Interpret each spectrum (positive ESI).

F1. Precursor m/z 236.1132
TOP (over 60%): 159.0654 [C7H11O4+ loss of C2H7NO2]
MID (5 to 25%): 126.0551 [C6H8NO2+] / 138.0551 [C7H8NO2+ loss of C2H10O4] / 144.0658 [C6H10NO3+ loss of C3H8O3] / 176.1068 / 186.0764 [C8H12NO4+ loss of CH6O2] / 204.0867 [C8H14NO5+ loss of CH4O] / 218.1184
LOW (up to 5%): 84.0446 [C4H6NO+] / 110.0602 / 111.0442 [C6H7O2+] / 117.0547 [C5H9O3+] / 128.0708 [C6H10NO2+] / 168.0658 [C8H10NO3+ loss of CH8O3]
Annotation: The ion is C9H18NO6+. RT 1.1 min.

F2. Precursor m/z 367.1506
TOP (over 60%): 229.0976 [C13H13N2O2+] / 230.0814 [C13H12NO3+]
HIGH (25 to 60%): 144.0809 [C10H10N+] / 156.0810 [C11H10N+] / 170.0602 [C11H8NO+] / 184.0759 [C12H10NO+] / 188.0709 [C11H10NO2+] / 202.0863 [C12H12NO2+] / 247.1080 [C13H15N2O3+] / 332.1130 [C17H18NO6+ loss of H2O + NH3] / 367.1517 [precursor]
MID (5 to 25%): 130.0653 [C9H8N+] / 254.0815 [C15H12NO3+] / 258.1122 [C15H16NO3+]
Annotation: Formula C17H22N2O7 ([M+H]+), rings plus double bonds: 8. No structure assigned. RT 1.3 min.

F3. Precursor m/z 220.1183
TOP (over 60%): 84.0446 [C4H6NO+] / 111.0442 [C6H7O2+] / 126.0551 [C6H8NO2+ loss of C3H10O3] / 128.0707 [C6H10NO2+ loss of C3H8O3] / 170.0814 [C8H12NO3+ loss of CH6O2] / 188.0920 [C8H14NO4+ loss of CH4O]
HIGH (25 to 60%): 83.0494 [C5H7O+] / 110.0602 [C6H8NO+] / 146.0813 [C6H12NO3+ loss of C3H6O2]
MID (5 to 25%): 82.0653 [C5H8N+] / 85.0286 [C4H5O2+] / 86.0602 [C4H8NO+] / 129.0549 [C6H9O3+ loss of C3H9NO2] / 152.0708 [C8H10NO2+ loss of CH8O3]
Annotation: C9H18NO5+; most likely C9H17NO5 as [M+H]+. No structure assigned. Class: Organooxygen compounds. RT 1.1 min.

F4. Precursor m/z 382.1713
TOP (over 60%): 138.0551 [C7H8NO2+]
HIGH (25 to 60%): 126.0551 [C6H8NO2+] / 144.0657 [C6H10NO3+] / 168.0658 [C8H10NO3+] / 186.0763 [C8H12NO4+] / 204.0869 [C8H14NO5+]
MID (5 to 25%): 84.0446 [C4H6NO+] / 96.0445 [C5H6NO+] / 98.0601 [C5H8NO+]
LOW (up to 5%): 97.0286 [C5H5O2+] / 127.0395 / 210.0759 / 270.0970 / 332.1346
Annotation: C15H28NO10+; most likely C15H27NO10 as [M+H]+. No structure assigned. Class: Organooxygen compounds. RT 1.1 min.

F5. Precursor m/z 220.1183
TOP (over 60%): 85.0286 [C4H5O2+] / 111.0441 [C6H7O2+] / 128.0707 [C6H10NO2+ loss of C3H8O3] / 170.0813 [C8H12NO3+ loss of CH6O2]
HIGH (25 to 60%): 83.0493 [C5H7O+] / 129.0547 [C6H9O3+ loss of C3H9NO2] / 188.0918 [C8H14NO4+ loss of CH4O]
MID (5 to 25%): 82.0653 [C5H8N+] / 84.0446 [C4H6NO+] / 86.0602 [C4H8NO+] / 110.0601 [C6H8NO+] / 126.0551 [C6H8NO2+ loss of C3H10O3] / 146.0813 [C6H12NO3+ loss of C3H6O2] / 152.0707 [C8H10NO2+ loss of CH8O3]
Annotation: C9H18NO5+; most likely C9H17NO5 as [M+H]+. No structure assigned. Class: Organooxygen compounds. RT 1.0 min.

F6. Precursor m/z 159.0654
TOP (over 60%): 85.0286 [C4H5O2+ loss of C3H6O2] / 159.0656 [precursor]
HIGH (25 to 60%): 99.0442 [C5H7O2+ loss of C2H4O2]
MID (5 to 25%): 81.0337 [C5H5O+ loss of C2H6O3] / 87.0554 / 97.0286 [C5H5O2+ loss of C2H6O2] / 111.0441 [C6H7O2+ loss of CH4O2] / 113.0599 [C6H9O2+ loss of CH2O2] / 114.0551 / 117.0548 [C5H9O3+ loss of C2H2O] / 125.0027 / 128.9509 / 141.0562 / 146.9616
Annotation: The ion is C7H11O4+. RT 0.8 min.

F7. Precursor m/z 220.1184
TOP (over 60%): 128.0707 [C6H10NO2+ loss of C3H8O3] / 170.0813 [C8H12NO3+ loss of CH6O2]
HIGH (25 to 60%): 110.0602 [C6H8NO+] / 111.0442 [C6H7O2+] / 126.0551 [C6H8NO2+ loss of C3H10O3] / 188.0919 [C8H14NO4+ loss of CH4O]
MID (5 to 25%): 82.0654 [C5H8N+] / 83.0494 [C5H7O+] / 84.0446 [C4H6NO+] / 86.0601 [C4H8NO+] / 99.0441 [C5H7O2+] / 100.0757 [C5H10NO+] / 146.0813 [C6H12NO3+ loss of C3H6O2] / 152.0709 [C8H10NO2+ loss of CH8O3]
Annotation: C9H18NO5+; most likely C9H17NO5 as [M+H]+. No structure assigned. Class: Organooxygen compounds. RT 1.2 min.

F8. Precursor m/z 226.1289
TOP (over 60%): 85.0286 [C4H5O2+] / 127.0391 [C6H7O3+ loss of C2H13NO3] / 145.0497 [C6H9O4+ loss of C2H11NO2] / 159.0654 [C7H11O4+ loss of CH9NO2] / 177.0759 [C7H13O5+ loss of CH7NO]
HIGH (25 to 60%): 99.0442 [C5H7O2+]
MID (5 to 25%): 81.0337 [C5H5O+] / 87.0442 [C4H7O2+] / 97.0285 [C5H5O2+] / 109.0286 [C6H5O2+] / 113.0598 [C6H9O2+] / 129.0547 [C6H9O3+ loss of C2H11NO3] / 141.0547 [C7H9O3+ loss of CH11NO3] / 208.1333
Annotation: C8H20NO6+; most likely C8H16O6 as [M+NH4]+. No structure assigned. Class: Organooxygen compounds. RT 1.1 min.

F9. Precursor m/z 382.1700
TOP (over 60%): 138.0551 [C7H8NO2+]
HIGH (25 to 60%): 126.0550 [C6H8NO2+] / 144.0658 [C6H10NO3+] / 168.0657 [C8H10NO3+] / 186.0763 [C8H12NO4+] / 204.0869 [C8H14NO5+]
MID (5 to 25%): 84.0446 [C4H6NO+] / 96.0446 [C5H6NO+] / 98.0602 [C5H8NO+] / 365.1366
LOW (up to 5%): 83.0493 [C5H7O+] / 84.0809 [C5H10N+] / 97.0286 / 111.0441 [C6H7O2+]
Annotation: C15H28NO10+; most likely C15H27NO10 as [M+H]+. No structure assigned. Class: Organooxygen compounds. RT 1.4 min.

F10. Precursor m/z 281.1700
TOP (over 60%): 126.0550 [C6H8NO2+] / 204.0869 [C8H14NO5+ loss of C3H11NO]
HIGH (25 to 60%): 138.0551 [C7H8NO2+] / 144.0656 [C6H10NO3+] / 186.0763 [C8H12NO4+ loss of C3H13NO2]
MID (5 to 25%): 84.0446 [C4H6NO+] / 96.0444 [C5H6NO+] / 98.0601 [C5H8NO+] / 168.0658 [C8H10NO3+] / 236.1128 [C9H18NO6+ loss of C2H7N]
LOW (up to 5%): 97.0284 / 127.0394 / 245.1281 / 263.1371
Annotation: C11H25N2O6+; most likely C11H21NO6 as [M+NH4]+. No structure assigned. Class: Organooxygen compounds. RT 0.8 min.
Chance of each structure for C11H21NO6 [M+NH4]+: CC(=O)NC1C(OC(C)C)OC(CO)C(O)C1O: 0.41; CCCOC1OC(CO)C(O)C(O)C1NC(C)=O: 0.26; none of these: 0.33

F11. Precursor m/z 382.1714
TOP (over 60%): 138.0551 [C7H8NO2+]
HIGH (25 to 60%): 126.0551 [C6H8NO2+] / 144.0656 [C6H10NO3+] / 168.0657 [C8H10NO3+] / 186.0763 [C8H12NO4+] / 204.0869 [C8H14NO5+]
MID (5 to 25%): 84.0446 [C4H6NO+] / 96.0445 [C5H6NO+] / 98.0602 [C5H8NO+]
LOW (up to 5%): 83.0493 / 97.0286 / 111.0443 / 170.0811 / 350.1471
Annotation: C15H28NO10+; most likely C15H27NO10 as [M+H]+. No structure assigned. Class: Organooxygen compounds. RT 1.2 min.

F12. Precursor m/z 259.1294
TOP (over 60%): 259.1288 [precursor]
MID (5 to 25%): 184.0845 [C8H12N2O3+•] / 213.0873 [C9H13N2O4+ loss of C2H6O] / 244.1057 [C10H16N2O5+•]
LOW (up to 5%): 84.0810 [C5H10N+] / 86.0966 [C5H12N+] / 112.9999 / 114.0915 [C6H12NO+] / 151.0867 [C8H11N2O+] / 185.0919 [C8H13N2O3+ loss of C3H6O2] / 199.1077 [C9H15N2O3+ loss of C2H4O2] / 212.0793 [C9H12N2O4+•] / 223.1082 [C11H15N2O3+ loss of 2 H2O] / 241.1183 [C11H17N2O4+ loss of H2O]
Annotation: C11H19N2O5+; most likely C11H18N2O5 as [M+H]+. No structure assigned. RT 0.6 min.
Chance of each structure for C11H18N2O5 [M+H]+: aplysiapalythine C, CN=C1CC(O)(CO)CC(NCC(=O)O)=C1OC: 0.29; COC1=C(NC=C(O)CO)CC(O)(CO)CC1=N (in silico): 0.06; none of these: 0.65

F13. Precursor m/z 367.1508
TOP (over 60%): 230.0815 [C13H12NO3+]
HIGH (25 to 60%): 144.0810 [C10H10N+] / 156.0811 [C11H10N+] / 170.0602 [C11H8NO+] / 184.0758 [C12H10NO+] / 188.0708 [C11H10NO2+] / 202.0864 [C12H12NO2+] / 229.0974 [C13H13N2O2+] / 247.1080 [C13H15N2O3+] / 332.1131 [C17H18NO6+ loss of H2O + NH3] / 367.1497 [precursor]
MID (5 to 25%): 254.0815 [C15H12NO3+] / 258.1125 [C15H16NO3+] / 350.1254
Annotation: C17H23N2O7+ fits the precursor and fragments; [M+H]+ of C17H22N2O7. Structure not assigned. RT 1.4 min.

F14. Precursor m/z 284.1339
TOP (over 60%): 127.0391 [C6H7O3+]
MID (5 to 25%): 95.0129 [C5H3O2+] / 97.0286 [C5H5O2+] / 103.0390 [C4H7O3+] / 115.0391 [C5H7O3+] / 185.0447 [C8H9O5+ loss of C2H13NO3] / 199.0603 [C9H11O5+ loss of CH11NO3] / 235.0815 [C9H15O7+ loss of CH7NO]
LOW (up to 5%): 121.0285 / 139.0391 [C7H7O3+] / 157.0497 / 167.0341 [C8H7O4+] / 169.0496 / 217.0709
Annotation: C10H22NO8+; most likely C10H18O8 as [M+NH4]+. No structure assigned. Class: Organooxygen compounds. RT 1.2 min.
Chance of each structure for C10H18O8 [M+NH4]+: COC(=O)C1(OC)CC(O)C(O)C(C(O)CO)O1 (in silico): 0.16; COC1(C(=O)O)CC(O)CC(C(O)C(O)CO)O1: 0.04; none of these: 0.80

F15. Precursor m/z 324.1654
TOP (over 60%): 146.0813 [C6H12NO3+] / 292.1388 [C12H22NO7+ loss of CH4O]
HIGH (25 to 60%): 116.0708 [C5H10NO2+] / 130.0864 [C6H12NO2+] / 274.1283 [C12H20NO6+ loss of CH6O2]
MID (5 to 25%): 82.0654 [C5H8N+] / 84.0447 [C4H6NO+] / 84.0810 [C5H10N+] / 87.0443 [C4H7O2+] / 98.0601 [C5H8NO+] / 128.0707 [C6H10NO2+] / 160.0975 [C7H14NO3+] / 162.0762 [C6H12NO4+] / 256.1184 [C12H18NO5+ loss of CH8O3]
Annotation: C13H26NO8+; most likely C13H25NO8 as [M+H]+. No structure assigned. Class: Organooxygen compounds. RT 1.0 min.

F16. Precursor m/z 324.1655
TOP (over 60%): 130.0864 [C6H12NO2+] / 292.1389 [C12H22NO7+ loss of CH4O] / 324.1660 [precursor]
HIGH (25 to 60%): 87.0442 [C4H7O2+]
MID (5 to 25%): 84.0445 [C4H6NO+] / 88.0758 [C4H10NO+] / 94.0653 [C6H8N+] / 98.0601 [C5H8NO+] / 116.0707 [C5H10NO2+] / 127.0394 [C6H7O3+] / 146.0812 [C6H12NO3+] / 158.0812 [C7H12NO3+] / 260.1127 [C11H18NO6+ loss of C2H8O2] / 274.1284 [C12H20NO6+ loss of CH6O2]
Annotation: The ion is C13H26NO8+. Class: Organooxygen compounds. RT 1.2 min.

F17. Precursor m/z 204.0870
TOP (over 60%): 126.0551 [C6H8NO2+ loss of C2H6O3] / 138.0551 [C7H8NO2+ loss of CH6O3]
HIGH (25 to 60%): 84.0446 [C4H6NO+] / 144.0657 [C6H10NO3+ loss of C2H4O2]
MID (5 to 25%): 96.0444 [C5H6NO+] / 97.0285 [C5H5O2+] / 98.0601 [C5H8NO+] / 127.0395 [C6H7O3+ loss of C2H7NO2] / 130.0499 [C5H8NO3+ loss of C3H6O2] / 145.0497 [C6H9O4+ loss of C2H5NO] / 168.0656 [C8H10NO3+ loss of 2 H2O] / 186.0763 [C8H12NO4+ loss of H2O] / 204.0861 [precursor]
LOW (up to 5%): 85.0286 [C4H5O2+]
Annotation: The ion is C8H14NO5+. Class: Organooxygen compounds. May be an in-source fragment. RT 0.7 min.

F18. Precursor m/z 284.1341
TOP (over 60%): 127.0391 [C6H7O3+]
MID (5 to 25%): 95.0129 [C5H3O2+] / 103.0391 [C4H7O3+] / 185.0448 [C8H9O5+ loss of C2H13NO3] / 199.0603 [C9H11O5+ loss of CH11NO3] / 235.0816 [C9H15O7+ loss of CH7NO]
LOW (up to 5%): 97.0286 [C5H5O2+] / 115.0391 [C5H7O3+] / 121.0286 / 139.0391 [C7H7O3+] / 157.0498 / 167.0342 [C8H7O4+] / 169.0497 / 217.0709
Annotation: C10H22NO8+; most likely C10H18O8 as [M+NH4]+. No structure assigned. Class: Organooxygen compounds. RT 1.3 min.
Chance of each structure for C10H18O8 [M+NH4]+: COC(=O)C1(OC)CC(O)C(O)C(C(O)CO)O1 (in silico): 0.16; COC1(C(=O)O)CC(O)CC(C(O)C(O)CO)O1: 0.04; none of these: 0.80

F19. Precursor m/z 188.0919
TOP (over 60%): 128.0707 [C6H10NO2+ loss of C2H4O2]
HIGH (25 to 60%): 84.0446 [C4H6NO+] / 99.0441 [C5H7O2+ loss of C3H7NO2] / 111.0441 [C6H7O2+ loss of C2H7NO2] / 126.0551 [C6H8NO2+ loss of C2H6O2] / 170.0813 [C8H12NO3+ loss of H2O]
MID (5 to 25%): 83.0493 [C5H7O+] / 86.0602 [C4H8NO+] / 96.0444 [C5H6NO+ loss of C3H8O3] / 110.0601 [C6H8NO+ loss of C2H6O3] / 114.0551 [C5H8NO2+ loss of C3H6O2] / 146.0813 [C6H12NO3+ loss of C2H2O] / 156.0657 [C7H10NO3+ loss of CH4O] / 188.0922 [precursor]
Annotation: The ion is C8H14NO4+. Class: Organooxygen compounds. May be an in-source fragment. RT 1.3 min.

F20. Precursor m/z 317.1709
TOP (over 60%): 317.1710 [precursor]
MID (5 to 25%): 186.1001 / 199.1078 [C9H15N2O3+] / 252.1106 [C12H16N2O4+•] / 258.1211 [C11H18N2O5+•] / 273.1445 [C12H21N2O5+ loss of C2H4O] / 284.1368 [C13H20N2O5+•] / 302.1471 [C13H22N2O6+•]
LOW (up to 5%): 84.0810 [C5H10N+] / 198.1001 [C9H14N2O3+•] / 225.1237 [C11H17N2O3+ loss of C3H8O3] / 243.1343 [C11H19N2O4+ loss of C3H6O2] / 253.1185 [C12H17N2O4+ loss of C2H8O2] / 257.1136 [C11H17N2O5+ loss of C3H8O]
Annotation: C14H25N2O6+; most likely C14H24N2O6 as [M+H]+. No structure assigned. Class: Carboxylic acids and derivatives. RT 1.0 min.

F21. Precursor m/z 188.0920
TOP (over 60%): 84.0446 [C4H6NO+] / 99.0441 [C5H7O2+ loss of C3H7NO2] / 128.0707 [C6H10NO2+ loss of C2H4O2]
HIGH (25 to 60%): 111.0442 [C6H7O2+ loss of C2H7NO2] / 126.0550 [C6H8NO2+ loss of C2H6O2] / 170.0813 [C8H12NO3+ loss of H2O] / 188.0923 [precursor]
MID (5 to 25%): 83.0493 [C5H7O+] / 85.0286 [C4H5O2+] / 86.0602 [C4H8NO+] / 96.0443 [C5H6NO+ loss of C3H8O3] / 110.0601 [C6H8NO+ loss of C2H6O3] / 114.0550 [C5H8NO2+ loss of C3H6O2] / 146.0812 [C6H12NO3+ loss of C2H2O]
Annotation: The ion is C8H14NO4+. Class: Organooxygen compounds. May be an in-source fragment. RT 1.2 min.

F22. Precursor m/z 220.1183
TOP (over 60%): 128.0707 [C6H10NO2+ loss of C3H8O3] / 170.0814 [C8H12NO3+ loss of CH6O2]
HIGH (25 to 60%): 111.0442 [C6H7O2+] / 188.0920 [C8H14NO4+ loss of CH4O]
MID (5 to 25%): 82.0653 [C5H8N+] / 83.0493 [C5H7O+] / 84.0446 [C4H6NO+] / 99.0442 [C5H7O2+] / 100.0757 [C5H10NO+] / 110.0602 [C6H8NO+] / 114.0551 [C5H8NO2+] / 126.0551 [C6H8NO2+ loss of C3H10O3] / 146.0813 [C6H12NO3+ loss of C3H6O2] / 156.0658 [C7H10NO3+ loss of C2H8O2]
Annotation: C9H18NO5+; most likely C9H17NO5 as [M+H]+. No structure assigned. Class: Organooxygen compounds. RT 1.3 min.

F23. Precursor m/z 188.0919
TOP (over 60%): 84.0445 [C4H6NO+]
HIGH (25 to 60%): 83.0493 [C5H7O+] / 85.0285 [C4H5O2+] / 99.0441 [C5H7O2+ loss of C3H7NO2] / 111.0441 [C6H7O2+ loss of C2H7NO2] / 126.0550 [C6H8NO2+ loss of C2H6O2] / 128.0706 [C6H10NO2+ loss of C2H4O2] / 170.0813 [C8H12NO3+ loss of H2O]
MID (5 to 25%): 82.0653 [C5H8N+] / 86.0602 [C4H8NO+] / 110.0601 [C6H8NO+ loss of C2H6O3] / 129.0546 [C6H9O3+ loss of C2H5NO] / 146.0813 [C6H12NO3+ loss of C2H2O] / 188.0915 [precursor]
Annotation: The ion is C8H14NO4+. Class: Organooxygen compounds. May be an in-source fragment. RT 1.1 min.

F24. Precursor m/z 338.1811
TOP (over 60%): 160.0970 [C7H14NO3+] / 306.1544 [C13H24NO7+ loss of CH4O] / 338.1823 [precursor]
HIGH (25 to 60%): 98.0602 [C5H8NO+] / 130.0863 [C6H12NO2+] / 144.1021 [C7H14NO2+]
MID (5 to 25%): 84.0446 [C4H6NO+] / 118.0863 [C5H12NO2+] / 121.0284 [C7H5O2+] / 142.0866 [C7H12NO2+] / 146.0811 [C6H12NO3+] / 204.1230 [C9H18NO4+] / 288.1084 / 288.1447 [C13H22NO6+ loss of CH6O2]
Annotation: C14H28NO8+; most likely C14H27NO8 as [M+H]+. No structure assigned. Class: Organooxygen compounds. RT 1.2 min.

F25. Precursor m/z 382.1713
TOP (over 60%): 138.0551 [C7H8NO2+]
HIGH (25 to 60%): 126.0551 [C6H8NO2+] / 144.0656 [C6H10NO3+] / 168.0657 [C8H10NO3+] / 186.0764 [C8H12NO4+] / 204.0869 [C8H14NO5+]
MID (5 to 25%): 84.0446 [C4H6NO+] / 96.0445 [C5H6NO+] / 98.0602 [C5H8NO+]
LOW (up to 5%): 97.0283 / 109.0285 / 111.0442 / 127.0392
Annotation: C15H28NO10+; most likely C15H27NO10 as [M+H]+. No structure assigned. Class: Organooxygen compounds. RT 1.3 min.

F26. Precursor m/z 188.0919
TOP (over 60%): 128.0707 [C6H10NO2+ loss of C2H4O2]
HIGH (25 to 60%): 111.0442 [C6H7O2+ loss of C2H7NO2] / 146.0813 [C6H12NO3+ loss of C2H2O]
MID (5 to 25%): 82.0654 [C5H8N+] / 83.0494 [C5H7O+] / 84.0446 [C4H6NO+] / 86.0602 [C4H8NO+] / 96.0445 [C5H6NO+ loss of C3H8O3] / 110.0602 [C6H8NO+ loss of C2H6O3] / 114.0551 [C5H8NO2+ loss of C3H6O2] / 126.0551 [C6H8NO2+ loss of C2H6O2] / 156.0657 [C7H10NO3+ loss of CH4O] / 170.0814 [C8H12NO3+ loss of H2O] / 188.0922 [precursor]
Annotation: The ion is C8H14NO4+. Class: Organooxygen compounds. May be an in-source fragment. RT 1.5 min.

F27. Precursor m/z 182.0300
TOP (over 60%): 78.9673 [CH3S2+] / 87.0442 [C4H7O2+ loss of CH5NS2] / 134.0271 [C4H8NO2S+ loss of CH4S]
MID (5 to 25%): 88.0394 [C3H6NO2+ loss of C2H6S2] / 150.0915 / 165.0040 [C5H9O2S2+ loss of NH3]
LOW (up to 5%): 88.0217 / 122.0093 / 122.0602 / 164.1436
Annotation: C5H12NO2S2+; most likely C5H11NO2S2 as [M+H]+. No structure assigned. Class: Carboxylic acids and derivatives. RT 1.5 min.

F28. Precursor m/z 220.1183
TOP (over 60%): 128.0707 [C6H10NO2+ loss of C3H8O3] / 170.0814 [C8H12NO3+ loss of CH6O2]
HIGH (25 to 60%): 111.0442 [C6H7O2+]
MID (5 to 25%): 82.0654 [C5H8N+] / 83.0493 [C5H7O+] / 84.0446 [C4H6NO+] / 86.0602 [C4H8NO+] / 96.0445 [C5H6NO+] / 110.0602 [C6H8NO+] / 114.0551 [C5H8NO2+] / 126.0551 [C6H8NO2+ loss of C3H10O3] / 152.0707 [C8H10NO2+ loss of CH8O3] / 156.0658 [C7H10NO3+ loss of C2H8O2] / 188.0920 [C8H14NO4+ loss of CH4O]
Annotation: C9H18NO5+; most likely C9H17NO5 as [M+H]+. No structure assigned. Class: Organooxygen compounds. RT 1.5 min.

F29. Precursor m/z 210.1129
TOP (over 60%): 210.1130 [precursor]
HIGH (25 to 60%): 136.0758 [C8H10NO+ loss of C3H6O2]
MID (5 to 25%): 83.0494 [C5H7O+] / 85.0286 [C4H5O2+] / 87.0442 [C4H7O2+] / 99.0442 [C5H7O2+] / 101.0234 [C4H5O3+] / 143.0704 [C7H11O3+ loss of C4H5N] / 151.0993 [C9H13NO+•] / 161.0811 / 178.0865 [C10H12NO2+ loss of CH4O]
LOW (up to 5%): 85.0650 [C5H9O+] / 111.0442 [C6H7O2+ loss of C5H9NO] / 129.0547 [C6H9O3+ loss of C5H7N]
Annotation: The ion is C11H16NO3+. RT 1.2 min.

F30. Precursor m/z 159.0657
TOP (over 60%): 85.0286 [C4H5O2+ loss of C3H6O2] / 159.0655 [precursor]
HIGH (25 to 60%): 87.0555 / 99.0443 [C5H7O2+ loss of C2H4O2]
MID (5 to 25%): 81.0338 [C5H5O+ loss of C2H6O3] / 97.0285 [C5H5O2+ loss of C2H6O2] / 97.0650 [C6H9O+ loss of CH2O3] / 102.0551 / 109.0286 [C6H5O2+ loss of CH6O2] / 113.0599 [C6H9O2+ loss of CH2O2] / 114.0550 / 117.0547 [C5H9O3+ loss of C2H2O] / 117.9907 / 127.0394 [C6H7O3+ loss of CH4O]
Annotation: The ion is C7H11O4+. May be an in-source fragment. RT 0.6 min.

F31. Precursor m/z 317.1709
TOP (over 60%): 317.1712 [precursor]
MID (5 to 25%): 186.1002 / 197.0922 [C9H13N2O3+] / 211.1080 [C10H15N2O3+] / 226.1314 [C11H18N2O3+•] / 258.1577 / 270.1212 [C12H18N2O5+•]
LOW (up to 5%): 199.1080 [C9H15N2O3+] / 238.0947 [C11H14N2O4+•] / 239.1031 [C11H15N2O4+ loss of C3H10O2] / 241.1548 [C12H21N2O3+ loss of C2H4O3] / 243.0981 [C10H15N2O5+ loss of C4H10O] / 252.1109 [C12H16N2O4+•] / 302.1475 [C13H22N2O6+•]
Annotation: C14H25N2O6+; most likely C14H24N2O6 as [M+H]+. No structure assigned. Class: Carboxylic acids and derivatives. RT 1.6 min.

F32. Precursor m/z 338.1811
TOP (over 60%): 160.0970 [C7H14NO3+] / 306.1543 [C13H24NO7+ loss of CH4O]
HIGH (25 to 60%): 98.0600 [C5H8NO+] / 118.0864 [C5H12NO2+] / 130.0864 [C6H12NO2+]
MID (5 to 25%): 84.0445 [C4H6NO+] / 84.0809 [C5H10N+] / 87.0441 [C4H7O2+] / 101.0597 [C5H9O2+] / 102.0548 [C4H8NO2+] / 142.0865 [C7H12NO2+] / 144.1019 [C7H14NO2+] / 146.0814 [C6H12NO3+] / 288.1443 [C13H22NO6+ loss of CH6O2]
Annotation: C14H28NO8+; most likely C14H27NO8 as [M+H]+. No structure assigned. Class: Organooxygen compounds. RT 1.3 min.

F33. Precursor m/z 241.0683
TOP (over 60%): 181.0474 [C7H10NaO4+ loss of C2H4O2] / 241.0686 [precursor]
HIGH (25 to 60%): 159.0655 [C7H11O4+ loss of C2H3NaO2]
LOW (up to 5%): 80.9480 / 83.0106
Annotation: triacetin, CC(=O)OCC(COC(C)=O)OC(C)=O; C9H14O6, [M+Na]+. No standard was run. Class: Glycerolipids. RT 0.6 min.
Chance of each structure for C9H14O6 [M+Na]+: triacetin, CC(=O)OCC(COC(C)=O)OC(C)=O: 0.91; none of these: 0.09

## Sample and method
Source given for the study: environmental samples
MS platform: Q Exactive
Extract: solid-phase extraction (PPL)
Setting: coral reef, Moorea
Material: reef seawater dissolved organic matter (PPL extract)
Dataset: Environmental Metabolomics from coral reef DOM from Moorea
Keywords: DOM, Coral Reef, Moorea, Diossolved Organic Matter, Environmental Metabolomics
